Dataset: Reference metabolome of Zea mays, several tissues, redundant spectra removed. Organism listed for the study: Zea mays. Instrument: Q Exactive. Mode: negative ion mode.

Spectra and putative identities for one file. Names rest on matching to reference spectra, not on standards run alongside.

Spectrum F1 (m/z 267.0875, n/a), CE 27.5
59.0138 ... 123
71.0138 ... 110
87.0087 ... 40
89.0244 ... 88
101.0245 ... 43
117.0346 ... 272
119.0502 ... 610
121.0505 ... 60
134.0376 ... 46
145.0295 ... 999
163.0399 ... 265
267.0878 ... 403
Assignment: Likely formula C13H16O6 ([M-H]-, ion C13H15O6-). Class: Cinnamic acids and derivatives.
Structure candidates for C13H16O6 [M-H]-, most likely first: O=C(C=Cc1ccc(O)cc1)OCC(O)C(O)CO (in silico), p=0.19 | O=C(C=Cc1ccc(O)cc1)OC(CO)C(O)CO (in silico), p=0.03 | not listed, p=0.78

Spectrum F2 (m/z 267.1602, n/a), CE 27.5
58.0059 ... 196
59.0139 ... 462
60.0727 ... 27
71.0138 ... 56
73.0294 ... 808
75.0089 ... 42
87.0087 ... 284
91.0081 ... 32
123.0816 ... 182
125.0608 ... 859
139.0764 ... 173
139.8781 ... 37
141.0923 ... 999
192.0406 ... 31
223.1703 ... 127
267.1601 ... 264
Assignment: Assigned ions: 141.0923 C8H13O2-, 125.0608 C7H9O2-, 73.0294 C3H5O2-, 59.0139 C2H3O2-. Composition C15H23O4-; not identified further.

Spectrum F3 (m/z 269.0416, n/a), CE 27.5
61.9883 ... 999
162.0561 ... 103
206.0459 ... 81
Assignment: Composition C10H9N2O7-; not identified further.

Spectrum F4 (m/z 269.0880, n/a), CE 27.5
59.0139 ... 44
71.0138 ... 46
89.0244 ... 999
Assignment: Composition C9H17O9-; not identified further.

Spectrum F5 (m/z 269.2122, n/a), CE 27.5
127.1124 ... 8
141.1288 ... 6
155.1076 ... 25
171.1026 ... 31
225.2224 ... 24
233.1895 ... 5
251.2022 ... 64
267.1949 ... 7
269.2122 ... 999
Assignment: Fragment formulas: 251.2022 C16H27O2-, 225.2224 C15H29O-, 171.1026 C9H15O3-, 155.1076 C9H15O2-, 141.1288 C9H17O-, 127.1124 C8H15O-. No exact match. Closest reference: FA 18:2;O ([M-H]- 295.2279), shifted by -26.0157 (-C2H2). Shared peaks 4, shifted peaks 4. Formula C16H30O3, [M-H]-. Reads as C2H2 fewer. The scaffold is a hypothesis.

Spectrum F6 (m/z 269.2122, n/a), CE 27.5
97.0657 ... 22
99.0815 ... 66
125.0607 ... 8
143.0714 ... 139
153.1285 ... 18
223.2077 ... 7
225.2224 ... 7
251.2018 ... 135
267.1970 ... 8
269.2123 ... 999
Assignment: Peaks explained: 251.2018 C16H27O2-, 143.0714 C7H11O3-, 99.0815 C6H11O-, 97.0657 C6H9O-. Composition C16H29O3-; not identified further. Class: Fatty Acyls.

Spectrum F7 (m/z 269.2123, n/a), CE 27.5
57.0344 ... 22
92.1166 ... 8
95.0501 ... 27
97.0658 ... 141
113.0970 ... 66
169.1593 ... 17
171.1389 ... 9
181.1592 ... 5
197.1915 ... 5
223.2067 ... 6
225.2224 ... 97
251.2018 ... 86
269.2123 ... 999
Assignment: Assigned ions: 225.2224 C15H29O-, 97.0658 C6H9O-. Composition C16H29O3-; not identified further. Class: Fatty Acyls.

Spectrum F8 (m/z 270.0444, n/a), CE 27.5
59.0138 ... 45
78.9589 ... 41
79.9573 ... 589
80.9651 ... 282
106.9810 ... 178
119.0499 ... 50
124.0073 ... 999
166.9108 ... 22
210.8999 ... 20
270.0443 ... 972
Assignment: Likely formula C11H13NO5S ([M-H]-, ion C11H12NO5S-).

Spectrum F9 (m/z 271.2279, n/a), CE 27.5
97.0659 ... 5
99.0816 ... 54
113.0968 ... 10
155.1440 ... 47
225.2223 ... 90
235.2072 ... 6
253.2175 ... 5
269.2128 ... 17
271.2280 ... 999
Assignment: Composition C16H31O3-; not identified further. Class: Fatty Acyls.

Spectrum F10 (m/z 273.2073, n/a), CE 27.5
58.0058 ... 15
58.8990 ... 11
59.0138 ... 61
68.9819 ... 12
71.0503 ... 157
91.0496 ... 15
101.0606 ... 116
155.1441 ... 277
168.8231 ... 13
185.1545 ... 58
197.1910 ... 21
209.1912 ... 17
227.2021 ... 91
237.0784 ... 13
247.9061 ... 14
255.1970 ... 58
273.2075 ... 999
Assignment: Composition C15H29O4-; not identified further.

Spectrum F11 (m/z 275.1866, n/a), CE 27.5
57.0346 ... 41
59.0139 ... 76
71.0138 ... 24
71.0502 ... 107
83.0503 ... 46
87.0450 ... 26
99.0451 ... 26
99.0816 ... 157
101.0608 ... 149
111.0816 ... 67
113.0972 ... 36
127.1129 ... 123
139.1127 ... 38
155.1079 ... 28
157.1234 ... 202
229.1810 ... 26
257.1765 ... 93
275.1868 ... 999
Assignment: Fragment formulas: 157.1234 C9H17O2-, 127.1129 C8H15O-, 101.0608 C5H9O2-, 99.0816 C6H11O-, 71.0502 C4H7O-, 59.0139 C2H3O2-. Composition C14H27O5-; not identified further.

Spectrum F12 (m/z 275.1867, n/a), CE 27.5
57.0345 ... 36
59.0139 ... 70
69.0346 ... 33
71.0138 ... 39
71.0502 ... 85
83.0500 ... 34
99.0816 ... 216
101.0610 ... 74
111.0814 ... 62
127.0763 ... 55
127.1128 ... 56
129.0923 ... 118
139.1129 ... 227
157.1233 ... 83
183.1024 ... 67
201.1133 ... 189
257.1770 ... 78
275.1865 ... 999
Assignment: Composition C14H27O5-; not identified further.

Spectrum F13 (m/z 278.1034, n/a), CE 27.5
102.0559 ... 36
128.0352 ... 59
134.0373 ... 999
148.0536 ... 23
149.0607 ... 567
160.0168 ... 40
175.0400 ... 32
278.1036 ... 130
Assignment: Likely formula C14H17NO5 ([M-H]-, ion C14H16NO5-). Class: Cinnamic acids and derivatives.
Structure candidates for C14H17NO5 [M-H]-, most likely first: COc1cc(C=CC(=O)NCCCC(=O)O)ccc1O (in silico), p=0.20 | not listed, p=0.80

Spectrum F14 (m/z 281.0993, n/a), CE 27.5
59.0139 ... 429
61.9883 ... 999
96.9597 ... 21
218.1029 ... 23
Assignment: Composition C9H17N2O8-; not identified further.

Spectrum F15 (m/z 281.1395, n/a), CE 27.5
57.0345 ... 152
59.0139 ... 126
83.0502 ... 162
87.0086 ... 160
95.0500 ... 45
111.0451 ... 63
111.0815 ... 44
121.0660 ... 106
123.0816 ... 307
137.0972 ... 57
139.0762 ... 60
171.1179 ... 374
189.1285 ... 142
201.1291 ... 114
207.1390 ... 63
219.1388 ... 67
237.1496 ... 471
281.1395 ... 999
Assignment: Likely formula C15H22O5 ([M-H]-, ion C15H21O5-).
Structure candidates for C15H22O5 [M-H]-, most likely first: CC(C=CC1(O)C2(C)COC1(C)CC(O)C2)=CC(=O)O, p=0.43 | CC(C=CC1CC2(CO2)CC(CC(=O)O)O1)=CCCO, p=0.09 | not listed, p=0.48

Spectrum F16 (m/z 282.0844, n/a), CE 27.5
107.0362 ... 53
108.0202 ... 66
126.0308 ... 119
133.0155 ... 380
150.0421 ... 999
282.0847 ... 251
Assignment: [M-H]-, C10H13N5O5, N=c1nc(O)c2ncn(C3OC(CO)C(O)C3O)c2[nH]1, Guanosine [level 2]. Class: Nucleosides, nucleotides, and analogues / Purine nucleosides.

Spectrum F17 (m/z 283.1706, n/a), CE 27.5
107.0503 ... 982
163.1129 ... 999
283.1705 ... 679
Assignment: Likely formula C19H24O2 ([M-H]-, ion C19H23O2-). Class: Benzene and substituted derivatives.
Structure candidates for C19H24O2 [M-H]-, most likely first: Cc1ccc(O)c(Cc2cc(C)cc(C(C)(C)C)c2O)c1, p=0.47 | not listed, p=0.53

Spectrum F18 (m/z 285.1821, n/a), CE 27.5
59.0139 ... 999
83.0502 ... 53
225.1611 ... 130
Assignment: Composition C14H25N2O4-; not identified further.
Structure candidates for C12H22N2O2 [M+CH3COO]-, most likely first: 1,8-diazacyclotetradecane-2,7-dione, O=C1CCCCC(=O)NCCCCCCN1, p=0.22 | not listed, p=0.78

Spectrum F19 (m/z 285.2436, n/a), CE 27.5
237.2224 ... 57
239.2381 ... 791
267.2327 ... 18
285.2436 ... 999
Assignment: Peaks explained: 239.2381 C16H31O-, 237.2224 C16H29O-. Composition C17H33O3-; not identified further. Class: Fatty Acyls.

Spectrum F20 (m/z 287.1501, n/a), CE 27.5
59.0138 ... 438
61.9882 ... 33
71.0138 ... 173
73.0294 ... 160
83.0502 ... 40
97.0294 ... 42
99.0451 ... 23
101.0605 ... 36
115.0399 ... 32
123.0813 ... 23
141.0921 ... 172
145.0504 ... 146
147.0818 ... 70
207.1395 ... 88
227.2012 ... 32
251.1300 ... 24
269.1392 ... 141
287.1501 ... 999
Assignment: Main product ions: 71.0138 C3H3O2-, 59.0138 C2H3O2-. Composition C14H23O6-; not identified further. Class: Fatty Acyls.

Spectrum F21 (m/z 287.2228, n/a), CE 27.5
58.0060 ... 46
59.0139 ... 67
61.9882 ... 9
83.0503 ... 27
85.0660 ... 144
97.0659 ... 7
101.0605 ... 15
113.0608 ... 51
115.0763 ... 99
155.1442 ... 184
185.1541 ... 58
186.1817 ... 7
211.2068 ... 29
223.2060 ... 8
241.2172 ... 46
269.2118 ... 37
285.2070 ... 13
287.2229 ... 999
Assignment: Composition C16H31O4-; not identified further. Class: Fatty Acyls.

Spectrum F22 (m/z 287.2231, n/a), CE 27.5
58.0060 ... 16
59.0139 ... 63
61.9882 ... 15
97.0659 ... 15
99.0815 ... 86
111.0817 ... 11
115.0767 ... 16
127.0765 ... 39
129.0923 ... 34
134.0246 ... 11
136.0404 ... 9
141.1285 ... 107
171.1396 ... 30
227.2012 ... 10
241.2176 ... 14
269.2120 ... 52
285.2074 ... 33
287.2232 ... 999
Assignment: Composition C16H31O4-; not identified further. Class: Fatty Acyls.

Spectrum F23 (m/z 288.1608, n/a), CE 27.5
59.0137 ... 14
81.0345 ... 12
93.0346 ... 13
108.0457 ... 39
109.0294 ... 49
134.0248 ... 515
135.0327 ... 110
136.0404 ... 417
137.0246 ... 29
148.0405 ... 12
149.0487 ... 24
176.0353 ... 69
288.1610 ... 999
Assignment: Likely formula C17H23NO3 ([M-H]-, ion C17H22NO3-).

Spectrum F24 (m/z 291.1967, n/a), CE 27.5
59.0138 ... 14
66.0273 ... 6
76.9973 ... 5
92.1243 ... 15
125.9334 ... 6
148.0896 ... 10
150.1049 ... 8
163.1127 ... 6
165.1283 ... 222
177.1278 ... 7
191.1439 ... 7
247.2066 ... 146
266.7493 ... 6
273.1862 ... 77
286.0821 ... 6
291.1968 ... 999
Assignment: Likely formula C18H28O3 ([M-H]-, ion C18H27O3-). Class: Fatty Acyls.
Structure candidates for C18H28O3 [M-H]-, most likely first: 8-[3-oxo-2-[(E)-pent-2-enyl]cyclopenten-1-yl]octanoic acid, CCC=CCC1=C(CCCCCCCC(=O)O)CCC1=O, p=0.28 | 10-OPDA, CCC=CCC1C=CC(=O)C1CCCCCCCC(=O)O, p=0.12 | CCCCC=CC1CCC(=O)C1CC=CCCCC(=O)O, p=0.04 | not listed, p=0.56

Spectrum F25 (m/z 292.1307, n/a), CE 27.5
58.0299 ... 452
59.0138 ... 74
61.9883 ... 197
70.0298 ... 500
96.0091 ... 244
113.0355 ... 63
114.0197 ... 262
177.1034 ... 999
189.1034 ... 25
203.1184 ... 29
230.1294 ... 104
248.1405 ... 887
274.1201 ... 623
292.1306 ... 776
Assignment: Ion formula probably C14H18N3O4-.

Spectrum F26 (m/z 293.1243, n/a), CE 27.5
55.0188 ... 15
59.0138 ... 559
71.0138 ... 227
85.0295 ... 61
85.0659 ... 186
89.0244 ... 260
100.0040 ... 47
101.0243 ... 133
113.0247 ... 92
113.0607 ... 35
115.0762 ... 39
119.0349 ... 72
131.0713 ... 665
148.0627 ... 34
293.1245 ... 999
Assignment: Peaks explained: 131.0713 C6H11O3-, 101.0243 C4H5O3-, 89.0244 C3H5O3-, 85.0659 C5H9O-, 71.0138 C3H3O2-, 59.0138 C2H3O2-. Composition C12H21O8-; not identified further.

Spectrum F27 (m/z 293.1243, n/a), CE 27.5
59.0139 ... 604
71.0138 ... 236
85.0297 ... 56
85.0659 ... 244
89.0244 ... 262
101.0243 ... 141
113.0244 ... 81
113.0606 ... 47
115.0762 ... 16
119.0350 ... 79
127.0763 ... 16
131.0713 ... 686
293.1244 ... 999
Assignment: Likely formula C12H22O8 ([M-H]-, ion C12H21O8-).

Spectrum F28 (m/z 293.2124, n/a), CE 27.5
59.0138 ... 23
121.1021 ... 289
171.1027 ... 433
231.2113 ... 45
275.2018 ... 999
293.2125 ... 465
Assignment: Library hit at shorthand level: FA 18:3;O | C18H30O3 | [M-H]-. Only the carbons, unsaturation and extra oxygens of the chain are known. Belongs to fatty acid.

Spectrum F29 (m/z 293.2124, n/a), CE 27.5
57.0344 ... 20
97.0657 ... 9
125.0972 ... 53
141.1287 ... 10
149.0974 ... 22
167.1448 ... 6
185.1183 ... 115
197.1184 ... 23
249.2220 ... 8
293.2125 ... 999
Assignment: FA 18:3;O, C18H30O3, [M-H]- (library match). Belongs to fatty acid.
